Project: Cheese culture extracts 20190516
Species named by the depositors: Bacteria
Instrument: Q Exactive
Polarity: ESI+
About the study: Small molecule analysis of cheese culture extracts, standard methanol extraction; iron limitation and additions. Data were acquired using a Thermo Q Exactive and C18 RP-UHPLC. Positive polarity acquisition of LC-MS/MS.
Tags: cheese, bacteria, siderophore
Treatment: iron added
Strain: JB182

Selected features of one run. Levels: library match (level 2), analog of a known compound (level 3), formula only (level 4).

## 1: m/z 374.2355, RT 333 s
strong (>30%): 69.0702 [C5H9+] 74.0239 [C2H4NO2+] 81.0701 [C6H9+] 83.0857 [C6H11+] 95.0856 [C7H11+] 109.1012 [C8H13+] 166.0533 [C5H12NO3S+] 193.1952 [C14H25+] 217.1954 [C16H25+] 310.2379 [C18H32NO3+]
Annotation: Level 4: C19H36NO4S+.

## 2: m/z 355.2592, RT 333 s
strong (>30%): 129.0659 [C5H9N2O2+] 130.0500 [C5H8NO3+] 147.0765 [C5H11N2O3+]
medium (5-30%): 83.0606 [C4H7N2+] 84.0446 [C4H6NO+] 101.0710 [C4H9N2O+] 209.1903 [C14H25O+]
weak (<5%): 121.1013 [C9H13+]
Annotation: Ion C19H35N2O4+, likely [M+H]+ of C19H34N2O4; structure open. Likely class: Carboxylic acids and derivatives.

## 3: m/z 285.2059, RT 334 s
strong (>30%): 57.0704 [C4H9+] 127.1118 [C8H15O+] 225.1852 [C14H25O2+] 267.1954 [C16H27O3+]
medium (5-30%): 81.0701 [C6H9+] 95.0856 [C7H11+] 107.0493 [C7H7O+] 109.1013 [C8H13+] 123.0805 [C8H11O+] 249.1852 [C16H25O2+]
Annotation: The ion is C16H29O4+.

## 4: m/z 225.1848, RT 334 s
strong (>30%): 57.0704 [C4H9+] 127.1118 [C8H15O+]
medium (5-30%): 55.0548 [C4H7+] 67.0546 [C5H7+] 69.0702 [C5H9+] 81.0701 [C6H9+] 83.0493 [C5H7O+] 95.0856 [C7H11+] 109.1013 [C8H13+] 225.1844 [C14H25O2+ (precursor)]
Annotation: The ion is C14H25O2+. Possibly an in-source product of 3.

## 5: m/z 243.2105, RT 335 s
strong (>30%): 243.2110 [C18H27+ (precursor)]
medium (5-30%): 95.0857 [C7H11+] 121.1011 [C9H13+] 131.0855 [C10H11+] 145.1012 [C11H13+] 147.1169 [C11H15+] 159.1170 [C12H15+] 161.1331 [C12H17+] 173.1326 [C13H17+] 187.1484 [C14H19+]
Annotation: The ion is C18H27+.

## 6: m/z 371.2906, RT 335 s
strong (>30%): 84.0810 [C5H10N+] 126.0915 [C7H12NO+] 189.1235 [C8H17N2O3+]
medium (5-30%): 143.1180 [C7H15N2O+]
Annotation: Ion C20H39N2O4+, likely [M+H]+ of C20H38N2O4; structure open. Likely class: Carboxylic acids and derivatives.
Candidates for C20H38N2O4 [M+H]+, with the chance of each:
2-acetamido-6-(dodecanoylamino)hexanoic acid, CCCCCCCCCCCC(=O)NCCCCC(NC(C)=O)C(=O)O, p=0.35
CCCCCCCCCCCC(=O)NC(CCCCNC(C)=O)C(=O)O (in silico), p=0.15
none of these, p=0.50

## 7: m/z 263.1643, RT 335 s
strong (>30%): 217.1589 [C15H21O+]
medium (5-30%): 71.0858 [C5H11+] 79.0544 [C6H7+] 97.0648 [C6H9O+] 99.0805 [C6H11O+] 125.0598 [C7H9O2+] 147.0804 [C10H11O+] 151.1118 [C10H15O+] 263.1643 [C16H23O3+ (precursor)]
weak (<5%): 119.0856 [C9H11+]
Annotation: The ion is C16H23O3+.

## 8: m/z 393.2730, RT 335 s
strong (>30%): 126.0915 [C7H12NO+] 393.2727 [C20H38N2NaO4+ (precursor)]
medium (5-30%): 84.0810 [C5H10N+] 165.1000 [C7H14N2NaO+] 166.0840 [C7H13NNaO2+] 189.1234 [C8H17N2O3+] 211.1056 [C8H16N2NaO3+] 308.1907
weak (<5%): 143.1181 [C7H15N2O+] 375.2664
Annotation: Ion C20H38N2NaO4+, likely [M+Na]+ of C20H38N2O4; structure open. Likely class: Carboxylic acids and derivatives.
Candidates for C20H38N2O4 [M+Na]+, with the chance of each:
CCCCCCCCCCCC(=O)NC(CCCCNC(C)=O)C(=O)O (in silico), p=0.21
none of these, p=0.79

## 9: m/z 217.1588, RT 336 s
strong (>30%): 217.1591 [C15H21O+ (precursor)]
medium (5-30%): 71.0859 [C5H11+] 79.0545 [C6H7+] 119.0856 [C9H11+] 133.1012 [C10H13+] 151.1119 [C10H15O+]
weak (<5%): 91.0543 [C7H7+] 99.0805 [C6H11O+] 105.0700 [C8H9+] 147.1170 [C11H15+]
Annotation: The ion is C15H21O+.

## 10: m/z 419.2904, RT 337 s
strong (>30%): 84.0446 [C4H6NO+] 129.0656 [C5H9N2O2+] 130.0500 [C5H8NO3+] 147.0764 [C5H11N2O3+] 231.2111 [C17H27+] 273.2217 [C19H29O+]
medium (5-30%): 105.0700 [C8H9+] 119.0858 [C9H11+] 255.2110 [C19H27+] 391.1476
Annotation: Ion C24H39N2O4+, likely [M+H]+ of C24H38N2O4; structure open. Likely class: Carboxylic acids and derivatives.

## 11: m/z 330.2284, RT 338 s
strong (>30%): 84.0446 [C4H6NO+] 102.0551 [C4H8NO2+] 130.0500 [C5H8NO3+] 148.0606 [C5H10NO4+]
medium (5-30%): 57.0704 [C4H9+] 71.0859 [C5H11+] 81.0702 [C6H9+] 95.0857 [C7H11+] 97.1014 [C7H13+] 125.0963
Annotation: glutamate dodecanoic acid, C17H31NO5, [M+H]+, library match (level 2). SMILES CCCCCCCCCCCC(=O)NC(CCC(=O)O)C(=O)O Chain isomers are possible.

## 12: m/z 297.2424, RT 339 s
strong (>30%): 67.0546 [C5H7+] 69.0703 [C5H9+] 81.0701 [C6H9+] 95.0856 [C7H11+] 97.1013 [C7H13+] 109.1013 [C8H13+] 113.0962 [C7H13O+] 135.1169 [C10H15+] 261.2216 [C18H29O+] 279.2322 [C18H31O2+]
Annotation: The ion is C18H33O3+.

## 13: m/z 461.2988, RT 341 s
strong (>30%): 443.2884 [C24H40N2NaO4+] 461.2989 [C24H42N2NaO5+ (precursor)]
medium (5-30%): 123.0527 [C4H8N2NaO+] 151.0480 [C5H8N2NaO2+] 152.0320 [C5H7NNaO3+] 169.0585 [C5H10N2NaO3+] 200.0707 [C12H10NO2+] 426.2625
weak (<5%): 130.0504 [C5H8NO3+] 444.2740 [C24H39NNaO5+]
Annotation: Ion C24H42N2NaO5+, likely [M+Na]+ of C24H42N2O5; structure open. Likely class: Carboxylic acids and derivatives.

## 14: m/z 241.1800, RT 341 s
strong (>30%): 57.0704 [C4H9+] 69.0703 [C5H9+] 71.0859 [C5H11+] 81.0701 [C6H9+] 95.0856 [C7H11+] 121.1013 [C9H13+] 177.1639 195.1746 213.1851 241.1780 [C14H25O3+ (precursor)]
Annotation: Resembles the [M+H]+ spectrum of FA 14:1 (m/z 227.2006); the precursor differs by +O -H2. Formula C14H24O3, [M+H]+. Treat the relationship as a lead only.

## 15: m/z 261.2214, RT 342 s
strong (>30%): 133.1013 [C10H13+] 243.2108 [C18H27+] 261.2216 [C18H29O+ (precursor)]
medium (5-30%): 81.0701 [C6H9+] 85.1013 [C6H13+] 93.0700 [C7H9+] 95.0856 [C7H11+] 107.0856 [C8H11+] 113.0962 [C7H13O+] 121.1013 [C9H13+]
Annotation: The ion is C18H29O+.

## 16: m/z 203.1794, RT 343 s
strong (>30%): 133.1012 [C10H13+] 147.1168 [C11H15+] 203.1795 [C15H23+ (precursor)]
medium (5-30%): 91.0542 [C7H7+] 95.0855 [C7H11+] 105.0699 [C8H9+] 109.1012 [C8H13+] 119.0856 [C9H11+] 121.1012 [C9H13+] 161.1325 [C12H17+]
Annotation: The ion is C15H23+.

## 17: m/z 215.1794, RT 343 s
strong (>30%): 215.1798 [C16H23+ (precursor)]
medium (5-30%): 117.0700 [C9H9+] 119.0857 [C9H11+] 121.1014 [C9H13+] 131.0856 [C10H11+] 133.1013 [C10H13+] 145.1013 [C11H13+] 159.1170 [C12H15+] 173.1326 [C13H17+] 187.1481 [C14H19+]
Annotation: The ion is C16H23+.

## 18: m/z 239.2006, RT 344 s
strong (>30%): 69.0702 [C5H9+] 81.0701 [C6H9+] 83.0858 [C6H11+] 95.0857 [C7H11+] 109.1013 [C8H13+] 179.1797 [C13H23+] 193.1225 203.1798 [C15H23+] 221.1175 221.1902 [C15H25O+]
Annotation: The ion is C15H27O2+.

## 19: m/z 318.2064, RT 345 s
strong (>30%): 120.0809 [C8H10N+] 166.0864 [C9H12NO2+]
medium (5-30%): 69.0703 [C5H9+] 83.0857 [C6H11+] 107.0856 [C8H11+] 120.0479 135.1168 [C10H15+] 181.1589 [C12H21O+] 295.1583 318.2071 [C19H28NO3+ (precursor)]
Annotation: The ion is C19H28NO3+. Likely class: Carboxylic acids and derivatives.

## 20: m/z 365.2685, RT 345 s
strong (>30%): 57.0704 [C4H9+] 85.0650 [C5H9O+] 263.2010 [C17H27O2+] 301.2527 [C21H33O+] 329.2479 [C22H33O2+] 347.2585 [C22H35O3+]
medium (5-30%): 69.0703 [C5H9+] 95.0857 [C7H11+] 135.0805 [C9H11O+] 135.1168 [C10H15+]
Annotation: The ion is C22H37O4+.

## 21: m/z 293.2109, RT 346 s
strong (>30%): 123.0805 [C8H11O+] 237.1487 [C14H21O3+] 293.2114 [C18H29O3+ (precursor)]
medium (5-30%): 69.0703 [C5H9+] 81.0701 [C6H9+] 83.0857 [C6H11+] 95.0856 [C7H11+] 109.0649 [C7H9O+] 111.0805 [C7H11O+] 275.2009 [C18H27O2+]
Annotation: The ion is C18H29O3+. Likely class: Fatty Acyls.

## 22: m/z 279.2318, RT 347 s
strong (>30%): 67.0546 [C5H7+] 81.0701 [C6H9+] 85.1014 [C6H13+] 93.0700 [C7H9+] 95.0856 [C7H11+] 109.1013 [C8H13+] 113.0962 [C7H13O+] 121.1013 [C9H13+] 149.1327 [C11H17+] 279.2321 [C18H31O2+ (precursor)]
Annotation: The ion is C18H31O2+. Likely class: Fatty Acyls.

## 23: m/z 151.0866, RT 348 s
strong (>30%): 151.0868 [C8H11N2O+ (precursor)]
medium (5-30%): 67.0547 [C5H7+] 81.0701 [C6H9+] 95.0856 [C7H11+] 109.1013 133.1014
weak (<5%): 91.0544 [C7H7+] 105.0700 107.0856 123.0918 [C7H11N2+]
Annotation: The ion is C8H11N2O+.

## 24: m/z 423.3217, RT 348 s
strong (>30%): 84.0446 [C4H6NO+] 129.0660 [C5H9N2O2+] 130.0500 [C5H8NO3+] 147.0766 [C5H11N2O3+]
medium (5-30%): 81.0701 [C6H9+] 83.0606 [C4H7N2+] 95.0857 [C7H11+] 101.0711 [C4H9N2O+] 102.0550 [C4H8NO2+] 277.2529 [C19H33O+]
Annotation: Ion C24H43N2O4+, likely [M+H]+ of C24H42N2O4; structure open. Likely class: Carboxylic acids and derivatives.

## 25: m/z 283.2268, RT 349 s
strong (>30%): 57.0704 [C4H9+] 121.1013 [C9H13+] 127.1119 [C8H15O+] 265.2172 [C17H29O2+]
medium (5-30%): 67.0546 [C5H7+] 71.0859 [C5H11+] 81.0701 [C6H9+] 109.1013 [C8H13+] 141.1275 [C9H17O+] 247.2061 [C17H27O+]
Annotation: Level 3: related to the [M+H-H2O]+ ion of 8-hydroxy-8-(3-octyloxiran-2-yl)octanoic acid, CCCCCCCCC1OC1C(O)CCCCCCC(=O)O, with -CH2 (-14.0157 Da). That gives C17H31O3+. Treat the relationship as a lead only.

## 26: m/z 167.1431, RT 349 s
strong (>30%): 69.0703 [C5H9+] 83.0857 [C6H11+] 93.0700 [C7H9+] 107.0856 [C8H11+] 149.1327 [C11H17+] 167.1432 [C11H19O+ (precursor)]
medium (5-30%): 81.0701 [C6H9+] 95.0856 [C7H11+] 111.0805 [C7H11O+] 121.1013 [C9H13+]
Annotation: The ion is C11H19O+.

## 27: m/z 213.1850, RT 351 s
strong (>30%): 55.0548 [C4H7+] 69.0703 [C5H9+] 81.0701 [C6H9+] 83.0857 [C6H11+] 87.0442 [C4H7O2+] 95.0857 [C7H11+] 97.1013 [C7H13+] 121.1012 177.1640 [C13H21+] 213.1852 [C13H25O2+ (precursor)]
Annotation: The ion is C13H25O2+.
Candidates, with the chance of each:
13-Hydroxytridecanoic acid, O=C(O)CCCCCCCCCCCCO as [M+H-H2O]+, p=0.04
delta-Tridecalactone, CCCCCCCCC1CCCC(=O)O1 as [M+H]+, p=0.04
8-hydroxytridecanoic acid, CCCCCC(O)CCCCCCC(=O)O as [M+H-H2O]+, p=0.03
none of these, p=0.89

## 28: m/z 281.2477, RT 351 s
strong (>30%): 57.0704 [C4H9+] 67.0546 [C5H7+] 69.0703 [C5H9+] 71.0859 [C5H11+] 81.0701 [C6H9+] 83.0858 [C6H11+] 95.0856 [C7H11+] 97.1013 [C7H13+] 109.1013 [C8H13+] 133.1013 [C10H13+]
Annotation: The ion is C18H33O2+. Likely class: Fatty Acyls.

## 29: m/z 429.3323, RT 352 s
strong (>30%): 129.0660 [C5H9N2O2+] 130.0500 [C5H8NO3+] 147.0766 [C5H11N2O3+]
medium (5-30%): 83.0606 [C4H7N2+] 84.0446 [C4H6NO+] 101.0712 [C4H9N2O+] 265.2535 [C18H33O+] 411.3232 [C23H43N2O4+]
weak (<5%): 83.0858 [C6H11+] 102.0551 [C4H8NO2+]
Annotation: Ion C23H45N2O5+, likely [M+H]+ of C23H44N2O5; structure open. Likely class: Carboxylic acids and derivatives.

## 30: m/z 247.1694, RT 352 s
strong (>30%): 135.0805 [C9H11O+] 187.1483 [C14H19+] 247.1695 [C16H23O2+ (precursor)]
medium (5-30%): 93.0700 [C7H9+] 131.0856 [C10H11+] 145.1013 [C11H13+] 159.1170 [C12H15+] 177.0913 [C11H13O2+] 201.1641 [C15H21+] 229.1592 [C16H21O+]
Annotation: The ion is C16H23O2+.

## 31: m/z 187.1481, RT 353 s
strong (>30%): 145.1013 [C11H13+] 187.1483 [C14H19+ (precursor)]
medium (5-30%): 105.0700 [C8H9+] 117.0700 [C9H9+] 119.0857 [C9H11+] 131.0857 [C10H11+] 159.1171 [C12H15+]
weak (<5%): 91.0544 [C7H7+] 93.0699 [C7H9+] 133.1012 [C10H13+]
Annotation: The ion is C14H19+.

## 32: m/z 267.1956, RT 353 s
strong (>30%): 57.0704 [C4H9+] 67.0546 [C5H7+] 69.0702 [C5H9+] 81.0701 [C6H9+] 95.0493 [C6H7O+] 95.0856 [C7H11+] 109.1013 [C8H13+] 221.1902 [C15H25O+] 249.1852 [C16H25O2+] 267.1953 [C16H27O3+ (precursor)]
Annotation: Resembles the [M+H]+ spectrum of FA 18:3;O (m/z 295.2268); the precursor differs by -C2H4. That gives C16H26O3 ([M+H]+). The formula is firmer than the structure.

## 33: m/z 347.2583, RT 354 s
strong (>30%): 329.2479 [C22H33O2+]
medium (5-30%): 81.0702 [C6H9+] 95.0856 [C7H11+] 121.1012 [C9H13+] 133.1012 [C10H13+] 135.0805 [C9H11O+] 161.0967 [C11H13O+] 191.1432 [C13H19O+] 301.2531 [C21H33O+] 347.2590 [C22H35O3+ (precursor)]
Annotation: Level 3: related to the [M+H-H2O]+ ion of Prostaglandin A1, CCCCCC(O)C=CC1C=CC(=O)C1CCCCCCC(=O)O, with +C2H4 (+28.0313 Da). That gives C22H35O3+. Treat the relationship as a lead only.

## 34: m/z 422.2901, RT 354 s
strong (>30%): 121.1012 [C9H13+] 130.0501 [C5H8NO3+] 148.0606 [C5H10NO4+] 257.2267 [C19H29+] 275.2374 [C19H31O+]
medium (5-30%): 84.0446 [C4H6NO+] 102.0551 [C4H8NO2+] 135.1169 [C10H15+] 145.1013 [C11H13+] 191.1795 [C14H23+]
Annotation: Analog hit: FA 16:3 amide of glutamic acid | [M+H]+ | delta +42.0470 | +C3H6. So [M+H]+ of C24H39NO5. Suggests C3H6 more (longer chain).

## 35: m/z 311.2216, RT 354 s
strong (>30%): 81.0701 [C6H9+] 95.0857 [C7H11+] 275.2017 [C18H27O2+] 293.2124 [C18H29O3+]
medium (5-30%): 67.0546 [C5H7+] 69.0703 [C5H9+] 93.0701 [C7H9+] 97.1013 [C7H13+] 107.0858 [C8H11+] 109.1013 [C8H13+]
Annotation: The ion is C18H31O4+.

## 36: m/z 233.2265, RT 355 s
strong (>30%): 67.0546 [C5H7+] 81.0701 [C6H9+] 93.0700 [C7H9+] 95.0857 [C7H11+] 121.1013 [C9H13+] 135.1169 [C10H15+] 233.2266 [C17H29+ (precursor)]
medium (5-30%): 79.0545 [C6H7+] 107.0856 [C8H11+] 149.1328 [C11H17+]
Annotation: The ion is C17H29+.

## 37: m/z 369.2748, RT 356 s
strong (>30%): 129.0659 [C5H9N2O2+] 130.0500 [C5H8NO3+] 147.0765 [C5H11N2O3+]
medium (5-30%): 83.0606 [C4H7N2+] 84.0446 [C4H6NO+] 101.0710 [C4H9N2O+] 121.1013 [C9H13+] 135.1169 [C10H15+] 223.2058 [C15H27O+] 369.2772 [C20H37N2O4+ (precursor)]
Annotation: Ion C20H37N2O4+, likely [M+H]+ of C20H36N2O4; structure open. Likely class: Carboxylic acids and derivatives.

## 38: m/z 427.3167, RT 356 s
strong (>30%): 84.0446 [C4H6NO+] 102.0551 [C4H8NO2+] 129.0659 [C5H9N2O2+] 130.0500 [C5H8NO3+] 147.0766 [C5H11N2O3+] 299.2586 [C18H35O3+]
medium (5-30%): 83.0606 [C4H7N2+] 101.0710 [C4H9N2O+] 141.1276 [C9H17O+] 298.2735 [C18H36NO2+]
Annotation: Ion C23H43N2O5+, likely [M+H]+ of C23H42N2O5; structure open. Likely class: Carboxylic acids and derivatives.
